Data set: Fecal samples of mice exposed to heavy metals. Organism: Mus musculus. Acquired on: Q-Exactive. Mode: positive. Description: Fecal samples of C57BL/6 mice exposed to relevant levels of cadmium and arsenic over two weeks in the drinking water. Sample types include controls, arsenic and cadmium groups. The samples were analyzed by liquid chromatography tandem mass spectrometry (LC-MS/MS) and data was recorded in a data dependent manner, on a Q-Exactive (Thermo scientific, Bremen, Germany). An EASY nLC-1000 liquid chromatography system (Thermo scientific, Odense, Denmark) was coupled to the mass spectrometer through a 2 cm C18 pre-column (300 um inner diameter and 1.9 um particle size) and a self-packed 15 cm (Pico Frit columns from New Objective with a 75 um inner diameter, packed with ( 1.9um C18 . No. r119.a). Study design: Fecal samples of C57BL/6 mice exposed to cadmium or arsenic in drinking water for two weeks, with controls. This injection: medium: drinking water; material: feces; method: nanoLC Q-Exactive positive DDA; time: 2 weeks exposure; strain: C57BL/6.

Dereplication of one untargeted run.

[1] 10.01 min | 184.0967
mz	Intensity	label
95.0860	4	C7H11+ loss of C2H3NO3
96.0813	3
110.0605	14	C6H8NO+ loss of C3H6O2
122.0968	6	C8H12N+ loss of CH2O3
123.0808	4	C8H11O+ loss of CH3NO2
124.0759	100	C7H10NO+ loss of C2H4O2
138.0914	25	C8H12NO+ loss of CH2O2
166.0862	32	C9H12NO2+ loss of H2O
184.0970	83	C9H14NO3+ precursor
Result: Ion formula C9H14NO3+; adduct and structure open. (p = 1.00)

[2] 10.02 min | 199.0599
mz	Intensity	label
55.0552	2
67.0551	3	C5H7+
69.0708	8
71.0500	3
79.0550	3	C6H7+
81.0707	4
93.0706	8
95.0498	23	C6H7O+
95.0861	4
97.0654	5
99.0447	3
107.0861	7
109.0654	2
111.0446	3
111.0810	3
111.1173	3
121.0654	2
121.1016	10
123.0445	19	C7H7O2+ loss of C2H4O3
123.0807	2
125.0602	4
125.0965	2
135.0808	9
135.1172	5
139.0757	5
139.1121	3
140.0471	100	C7H8O3+•
145.1015	3
153.0915	4
155.0706	32	C8H11O3+ loss of CO2
163.0756	5
163.1121	5
167.0341	2	C8H7O4+ loss of CH4O
181.0501	6	C9H9O4+ loss of H2O
181.0865	3
181.1225	3
Result: C9H10O5, [M+H]+: Syringic acid or an isomer (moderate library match). COc1cc(C(=O)O)cc(OC)c1O. (Benzenoids / Benzene and substituted derivatives)

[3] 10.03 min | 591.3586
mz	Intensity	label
87.0448	13	C4H7O2+
89.0604	100	C4H9O2+
131.0707	2	C6H11O3+
133.0862	37	C6H13O3+
177.1127	4	C8H17O4+
Result: Level 3: C26H54O14 | [M+H]+ | HO-PEG13-OH or isomer | OCCOCCOCCOCCOCCOCCOCCOCCOCCOCCOCCOCCOCCO

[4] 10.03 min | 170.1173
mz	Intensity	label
55.0552	25	C4H7+
57.0709	8	C4H9+
67.0551	22	C5H7+
69.0344	9	C4H5O+
69.0708	9	C5H9+
79.0550	32	C6H7+ loss of C3H9NO2
81.0706	18	C6H9+ loss of C3H7NO2
82.0740	3
83.0500	4
83.0863	58	C6H11+ loss of C3H5NO2
86.0608	9	C4H8NO+ loss of C5H8O
93.0706	20	C7H9+ loss of C2H7NO2
95.0498	4
95.0860	3
97.0655	4
97.1018	97	C7H13+ loss of C2H3NO2
100.0764	6	C5H10NO+ loss of C4H6O
100.1127	12	C6H14N+ loss of C3H2O2
107.0861	96	C8H11+ loss of CH5NO2
108.0893	6
109.0652	7	C7H9O+ loss of C2H7NO
109.1018	14	C8H13+ loss of CH3NO2
110.0687	8
111.0446	10	C6H7O2+ loss of C3H9N
111.0810	11	C7H11O+ loss of C2H5NO
112.0481	6
117.0704	4	C9H9+ loss of 2 H2O + NH3
124.0844	6
124.1125	48	C8H14N+ loss of CH2O2
125.0604	3
125.0965	100	C8H13O+ loss of CH3NO
135.0808	44	C9H11O+ loss of H2O + NH3
142.1230	35	C8H16NO+ loss of CO
152.1070	22	C9H14NO+ loss of H2O
153.0914	24	C9H13O2+ loss of NH3
170.1179	64	C9H16NO2+ precursor
Result: Ion formula C9H16NO2+; adduct and structure open. (p = 1.00)

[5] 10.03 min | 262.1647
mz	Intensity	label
86.0971	3
101.0603	4
109.0653	3
119.0861	5	C9H11+
121.1016	100	C9H13+
131.0860	2
145.1017	2
149.0965	3
163.1121	19	C11H15O+ loss of CH9NO4
167.1070	3
169.0864	9	C9H13O3+ loss of C3H11NO2
181.1227	29	C11H17O2+ loss of CH7NO3
191.1071	42	C12H15O2+ loss of H9NO3
200.2013	2
209.1178	20	C12H17O3+ loss of 2 H2O + NH3
227.1282	33	C12H19O4+ loss of H2O + NH3
Result: Likely formula C12H20O5 ([M+NH4]+, ion C12H24NO5+). (p = 0.98)

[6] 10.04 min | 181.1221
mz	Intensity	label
67.0551	3
79.0550	5	C6H7+
81.0707	8	C6H9+
93.0706	7	C7H9+ loss of C4H8O2
107.0861	4	C8H11+ loss of C3H6O2
119.0860	7	C9H11+ loss of C2H6O2
121.1016	100	C9H13+ loss of C2H4O2
123.0810	3
135.0809	4
135.1172	7	C10H15+ loss of CH2O2
145.1015	5	C11H13+ loss of 2 H2O
163.1121	10	C11H15O+ loss of H2O
181.1227	10	C11H17O2+ precursor
Result: Ion formula C11H17O2+; adduct and structure open. (p = 1.00)

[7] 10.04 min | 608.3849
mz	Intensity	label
70.0660	4
73.0655	2
86.0971	4
87.0448	11	C4H7O2+
89.0603	100	C4H9O2+ (piece *CCOCCO)
116.0711	2
131.0705	3
133.0862	45	C6H13O3+ (piece *CCOCCOCCO)
177.1127	6	C8H17O4+ (piece *CCOCCOCCOCCO)
359.1608	4
466.2349	10
467.2433	2
Result: HO-PEG13-OH, OCCOCCOCCOCCOCCOCCOCCOCCOCCOCCOCCOCCOCCO; C26H54O14, [M+NH4]+. No standard was run. Likely class: Organooxygen compounds. (p = 0.95).
Candidates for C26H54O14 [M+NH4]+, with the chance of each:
  HO-PEG13-OH, OCCOCCOCCOCCOCCOCCOCCOCCOCCOCCOCCOCCOCCO 0.95
  something else 0.05

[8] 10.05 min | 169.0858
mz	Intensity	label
67.0551	8	C5H7+
69.0344	16	C4H5O+
69.0708	4	C5H9+
71.0500	5	C4H7O+ loss of C5H6O2
79.0551	8	C6H7+ loss of C3H6O3
81.0707	36	C6H9+ loss of C3H4O3
83.0863	6	C6H11+ loss of C3H2O3
85.0655	10	C5H9O+ loss of C4H4O2
93.0342	9	C6H5O+ loss of C3H8O2
93.0706	12	C7H9+ loss of C2H4O3
95.0497	4
95.0862	11	C7H11+ loss of C2H2O3
97.1018	9	C7H13+ loss of C2O3
99.0811	13	C6H11O+ loss of C3H2O2
105.0704	5	C8H9+ loss of CH2O2 + H2O
107.0861	43	C8H11+ loss of CH2O3
109.0654	87	C7H9O+ loss of C2H4O2
109.1018	21
111.0446	100	C6H7O2+ loss of C3H6O
111.0807	6	C7H11O+ loss of C2H2O2
123.0809	64	C8H11O+ loss of CH2O2
123.1172	18
124.1124	5
125.0602	11	C7H9O2+ loss of C2H4O
125.0965	12	C8H13O+ loss of CO2
127.0394	4
127.0758	56	C7H11O2+ loss of C2H2O
133.1016	8
135.0807	4
141.0552	4	C7H9O3+ loss of C2H4
141.0915	6	C8H13O2+ loss of CO
142.1230	4
151.0396	5
151.0758	23	C9H11O2+ loss of H2O
151.1121	13
169.0864	73	C9H13O3+ precursor
Result: Ion formula C9H13O3+; adduct and structure open. (p = 1.00)

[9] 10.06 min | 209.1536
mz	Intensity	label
67.0551	4	C5H7+
69.0343	6	C4H5O+
71.0500	6	C4H7O+
79.0550	8	C6H7+
81.0707	5	C6H9+
91.0548	5	C7H7+
93.0705	14	C7H9+
95.0497	4	C6H7O+
105.0704	6	C8H9+
107.0497	4
107.0861	14	C8H11+
109.0654	4	C7H9O+
119.0860	11	C9H11+ loss of C4H10O2
121.0653	10	C8H9O+ loss of C5H12O
121.1016	71	C9H13+ loss of C4H8O2
125.0965	7	C8H13O+ loss of C5H8O
131.0859	49	C10H11+ loss of C3H10O2
135.0810	5	C9H11O+ loss of C4H10O
135.1172	21	C10H15+ loss of C3H6O2
145.1015	29	C11H13+ loss of C2H8O2
146.0604	15
147.0806	5	C10H11O+ loss of C3H10O
149.0602	5
149.0964	48	C10H13O+ loss of C3H8O
150.0553	5
153.0550	7
153.0912	5	C9H13O2+ loss of C4H8
163.1120	100	C11H15O+ loss of C2H6O
167.1070	39	C10H15O2+ loss of C3H6
173.0966	5
173.1329	6	C13H17+ loss of 2 H2O
191.0714	4
191.1071	94
191.1432	14	C13H19O+ loss of H2O
192.0660	11
209.1533	14	C13H21O2+ precursor
Result: Ion formula C13H21O2+; adduct and structure open. (p = 1.00)

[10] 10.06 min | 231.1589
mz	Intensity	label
67.0551	7	C5H7+
69.0708	5	C5H9+
71.0500	4
72.0816	5
79.0550	7	C6H7+
81.0707	10	C6H9+
83.0499	4	C5H7O+
86.0972	4
91.0548	4	C7H7+
93.0705	13	C7H9+
95.0862	12	C7H11+
97.0654	36	C6H9O+
107.0861	12	C8H11+
109.1017	10	C8H13+
111.0809	5	C7H11O+
115.0758	73	C6H11O2+
121.1016	15	C9H13+
125.0602	6	C7H9O2+
131.0858	9	C10H11+
133.1015	15	C10H13+ loss of C2H10O4
135.1172	100	C10H15+ loss of C2H8O4
136.1206	4
137.0964	6	C9H13O+ loss of C3H10O3
139.0756	5
149.0965	16	C10H13O+ loss of C2H10O3
149.1328	11	C11H17+ loss of CH6O4
155.1070	26	C9H15O2+ loss of C3H8O2
159.0809	12
159.1171	7	C12H15+ loss of H8O4
167.1071	8	C10H15O2+ loss of C2H8O2
177.0916	15
177.1278	17	C12H17O+ loss of 3 H2O
195.1021	6
195.1385	15	C12H19O2+ loss of 2 H2O
213.1480	4
214.1442	8
Result: Likely formula C12H22O4 ([M+H]+, ion C12H23O4+). (p = 0.89)

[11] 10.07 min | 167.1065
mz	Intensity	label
55.0187	4
57.0345	9	C3H5O+
67.0551	11	C5H7+
69.0707	5	C5H9+ loss of C5H6O2
71.0501	4
79.0550	29	C6H7+ loss of C4H8O2
81.0344	5	C5H5O+ loss of C5H10O
81.0707	10	C6H9+ loss of C4H6O2
83.0500	8	C5H7O+ loss of C5H8O
84.9605	7
85.0655	4
91.0550	7	C7H7+ loss of C3H8O2
93.0706	44	C7H9+ loss of C3H6O2
95.0498	13	C6H7O+ loss of C4H8O
95.0862	7	C7H11+ loss of C3H4O2
97.0655	9	C6H9O+ loss of C4H6O
105.0705	17	C8H9+ loss of C2H6O2
107.0499	9	C7H7O+ loss of C3H8O
107.0861	100	C8H11+ loss of C2H4O2
109.0654	16	C7H9O+ loss of C3H6O
111.0447	6	C6H7O2+ loss of C4H8
111.0809	5	C7H11O+ loss of C3H4O
121.0653	14	C8H9O+ loss of C2H6O
121.1017	61	C9H13+ loss of CH2O2
123.0810	10	C8H11O+ loss of C2H4O
125.0604	7	C7H9O2+ loss of C3H6
125.0966	8	C8H13O+ loss of C2H2O
131.0860	16	C10H11+ loss of 2 H2O
139.0757	7	C8H11O2+ loss of C2H4
139.1120	7	C9H15O+ loss of CO
149.0249	4
149.0453	20
149.0598	6
149.0965	64	C10H13O+ loss of H2O
149.1324	6
167.1070	47	C10H15O2+ precursor
Result: Ion formula C10H15O2+; adduct and structure open. (p = 1.00)

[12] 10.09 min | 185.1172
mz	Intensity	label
57.0345	14	C3H5O+
67.0552	14	C5H7+
69.0708	27	C5H9+
71.0500	28	C4H7O+
79.0550	25	C6H7+
81.0706	24	C6H9+
83.0498	11	C5H7O+
83.0863	16	C6H11+
85.0291	16	C4H5O2+
85.0655	11	C5H9O+
93.0706	43	C7H9+ loss of C3H8O3
95.0499	12	C6H7O+ loss of C4H10O2
95.0862	23	C7H11+ loss of C3H6O3
97.0654	28	C6H9O+ loss of C4H8O2
97.1018	13	C7H13+ loss of C3H4O3
105.0705	11	C8H9+ loss of C2H8O3
107.0861	64	C8H11+ loss of C2H6O3
109.0653	21	C7H9O+ loss of C3H8O2
111.0446	13	C6H7O2+ loss of C4H10O
111.0809	13	C7H11O+ loss of C3H6O2
116.0711	15
117.9803	13
121.1016	100	C9H13+ loss of CH2O2 + H2O
123.0810	19	C8H11O+ loss of C2H6O2
124.0763	14
125.0602	28	C7H9O2+ loss of C3H8O
125.0796	26
125.0965	30	C8H13O+ loss of C2H4O2
131.0859	17	C10H11+ loss of 3 H2O
139.0757	24	C8H11O2+ loss of C2H6O
139.1120	63	C9H15O+ loss of CH2O2
149.0965	57	C10H13O+ loss of 2 H2O
167.0709	21
167.0903	11
167.1070	64	C10H15O2+ loss of H2O
185.1177	34	C10H17O3+ precursor
Result: Ion formula C10H17O3+; adduct and structure open. (p = 0.99)

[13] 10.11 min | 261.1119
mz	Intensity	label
67.0551	5	C5H7+
69.0343	6	C4H5O+
95.0498	25	C6H7O+
95.0862	6	C7H11+
97.0654	12	C6H9O+
101.0603	6	C5H9O2+
107.0862	5	C8H11+
113.0602	10	C6H9O2+
115.0758	20	C6H11O2+
119.0860	7	C9H11+
121.1016	5	C9H13+
123.0809	93	C8H11O+
131.0859	6	C10H11+
133.1016	5	C10H13+
143.0859	6	C11H11+
145.1014	5	C11H13+
147.0808	5	C10H11O+
156.0936	10	C12H12+•
161.0965	7	C11H13O+
161.1328	5	C12H17+ loss of C3O4
171.1172	30	C13H15+ loss of C2H2O4
179.1071	6	C11H15O2+ loss of C4H2O2
181.1015	6	C14H13+ loss of CH4O4
183.1021	9
184.0888	5
187.1123	6	C13H15O+ loss of C2H2O3
189.0918	5	C12H13O2+ loss of C3H4O2
189.1279	12	C13H17O+ loss of C2O3
197.1177	5
199.1123	100	C14H15O+ loss of CH2O3
200.1157	5
207.1023	5	C12H15O3+ loss of C3H2O
207.1385	4
215.1071	14	C14H15O2+ loss of CH2O2
217.1228	32	C14H17O2+ loss of CO2
261.1132	9	C15H17O4+ precursor
Result: Best ion formula, uncertain: C15H17O4+. This ion alone may not settle the call. (p = 0.86)

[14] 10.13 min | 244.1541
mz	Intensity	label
67.0551	4	C5H7+
71.0500	8	C4H7O+
79.0549	4
85.0655	68	C5H9O+
86.0971	4
91.0547	2
93.0705	4
99.0810	4
105.0704	4	C8H9+
107.0497	3
107.0860	7	C8H11+
111.0446	8	C6H7O2+
119.0860	8	C9H11+
121.0652	11	C8H9O+
121.1016	15	C9H13+
125.0601	3
129.0704	2
131.0858	53	C10H11+
135.1172	4
137.0964	3
145.1015	19	C11H13+ loss of CH9NO4
147.0809	2
147.1171	2
149.0964	39	C10H13O+ loss of C2H9NO3
153.0550	4
163.1120	22	C11H15O+ loss of CH7NO3
165.0913	8	C10H13O2+ loss of C2H9NO2
167.1070	28	C10H15O2+ loss of C2H7NO2
173.0965	6	C12H13O+ loss of H9NO3
179.1073	2
181.1226	3
191.1070	75	C12H15O2+ loss of 2 H2O + NH3
197.1174	2
209.1176	100	C12H17O3+ loss of H2O + NH3
227.1281	18	C12H19O4+ loss of NH3
Result: Ion formula C12H22NO4+; adduct and structure open. Likely class: Fatty Acyls. (p = 1.00)

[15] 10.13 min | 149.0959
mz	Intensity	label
55.0188	5	C3H3O+ loss of C7H10
55.0551	1
57.0344	1
59.0502	3	C3H7O+ loss of C7H6
65.0394	1
67.0552	4	C5H7+ loss of C5H6O
69.0343	1
71.0500	1
73.0657	6	C4H9O+ loss of C6H4
79.0550	24	C6H7+ loss of C4H6O
81.0706	5	C6H9+ loss of C4H4O
87.0447	1
91.0549	16	C7H7+ loss of C3H6O
93.0705	30	C7H9+ loss of C3H4O
95.0498	3	C6H7O+ loss of C4H6
103.0548	8	C8H7+ loss of C2H6O
104.0534	1
105.0453	1
105.0704	26	C8H9+ loss of C2H4O
107.0496	9	C7H7O+ loss of C3H6
107.0861	46	C8H11+ loss of C2H2O
108.0893	1
108.9047	3
116.0624	2
119.0859	3	C9H11+ loss of CH2O
121.0291	4
121.0652	10	C8H9O+ loss of C2H4
121.1016	22	C9H13+ loss of CO
129.0704	2
131.0496	11
131.0859	29	C10H11+ loss of H2O
132.0891	1
133.0320	1
149.0964	100	C10H13O+ precursor
Result: Ion formula C10H13O+; adduct and structure open. May be an in-source fragment. (p = 1.00)

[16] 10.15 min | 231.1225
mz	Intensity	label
67.0551	13	C5H7+
69.0708	9	C5H9+
71.0500	12	C4H7O+
72.0816	8
79.0550	14	C6H7+
81.0707	17	C6H9+
83.0499	11	C5H7O+
84.0815	9
85.0655	9	C5H9O+
86.0972	24
93.0706	27	C7H9+
95.0497	8	C6H7O+
95.0862	15	C7H11+
97.0655	16	C6H9O+
107.0861	35	C8H11+
109.1017	9	C8H13+
111.0810	9	C7H11O+
113.0602	8	C6H9O2+
115.0759	17	C6H11O2+
117.0702	10	C9H9+
119.0860	12	C9H11+
121.1016	100	C9H13+
123.0811	8	C8H11O+
131.0860	33	C10H11+
133.1016	11	C10H13+ loss of CH6O5
135.0811	8	C9H11O+ loss of C2H8O4
135.1172	28	C10H15+ loss of CH4O5
139.1121	23	C9H15O+ loss of C2H4O4
149.0965	65	C10H13O+ loss of CH6O4
159.0809	10	C11H11O+ loss of H8O4
167.1071	62	C10H15O2+ loss of CH2O2 + H2O
177.0916	32	C11H13O2+ loss of 3 H2O
177.1276	10
177.1640	8
185.1177	13	C10H17O3+ loss of CH2O2
195.1023	23	C11H15O3+ loss of 2 H2O
Result: C11H19O5+ fits the precursor and fragments; [M+H]+ of C11H18O5. Structure not assigned.

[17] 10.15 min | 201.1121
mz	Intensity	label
67.0551	10	C5H7+
69.0343	2	C4H5O+
79.0550	2	C6H7+
81.0707	13	C6H9+
91.0549	5	C7H7+
93.0706	9	C7H9+
95.0499	3	C6H7O+
95.0862	23	C7H11+
97.0655	2	C6H9O+
99.0447	4	C5H7O2+
99.0810	2
101.0239	3
109.1017	82	C8H13+ loss of C2H4O4
111.0446	6
113.0602	2
119.0860	32	C9H11+ loss of CH6O4
121.1017	5	C9H13+ loss of CH4O4
123.0809	3	C8H11O+ loss of C2H6O3
125.0602	7
137.0964	100	C9H13O+ loss of CH2O2 + H2O
138.0999	2
147.0809	12	C10H11O+ loss of 3 H2O
155.1071	20	C9H15O2+ loss of CH2O2
165.0915	35	C10H13O2+ loss of 2 H2O
183.1023	6	C10H15O3+ loss of H2O
201.1132	6	C10H17O4+ precursor
Result: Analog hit: Azelaic acid | O=C(O)CCCCCCCC(=O)O | [M+H]+ | delta +12.0000 | +C. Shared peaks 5, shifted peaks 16. Likely C10H16O4, observed as [M+H]+. The formula is firmer than the structure.

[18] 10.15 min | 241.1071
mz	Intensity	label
69.0707	7	C5H9+
79.0550	4	C6H7+
81.0343	16	C5H5O+
83.0499	4
91.0549	8	C7H7+
93.0705	8	C7H9+
95.0499	3
97.0654	4
99.0447	11	C5H7O2+
107.0862	9	C8H11+
117.0703	100	C9H9+
119.0860	13	C9H11+
121.0653	10	C8H9O+
121.1016	5	C9H13+
123.0445	5	C7H7O2+
123.0809	8	C8H11O+
127.0505	3
131.0859	11	C10H11+
133.1015	3
135.0808	21	C9H11O+
138.0917	8
139.0758	4
149.0965	19	C10H13O+ loss of C2H4O4
150.0913	3
153.0913	4
159.0809	11	C11H11O+ loss of CH6O4
161.0965	8	C11H13O+ loss of CH4O4
163.0757	35	C10H11O2+ loss of C2H6O3
167.1185	6
177.0915	41	C11H13O2+ loss of CH2O2 + H2O
181.0863	8	C10H13O3+ loss of C2H4O2
187.0762	5	C12H11O2+ loss of 3 H2O
195.1008	37
205.0865	14	C12H13O3+ loss of 2 H2O
223.0970	7	C12H15O4+ loss of H2O
241.1055	9	C12H17O5+ precursor
Result: Likely formula C12H16O5 ([M+H]+, ion C12H17O5+). (p = 0.91).
Candidates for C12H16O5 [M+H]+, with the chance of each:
  2-carboxyethyl-5-furanpentanoic acid, O=C(O)CCCCc1ccc(CCC(=O)O)o1 0.18
  3-methyl-5-carboxypropyl-2-furanpropanoic acid, Cc1cc(CCCC(=O)O)oc1CCC(=O)O 0.04
  something else 0.78
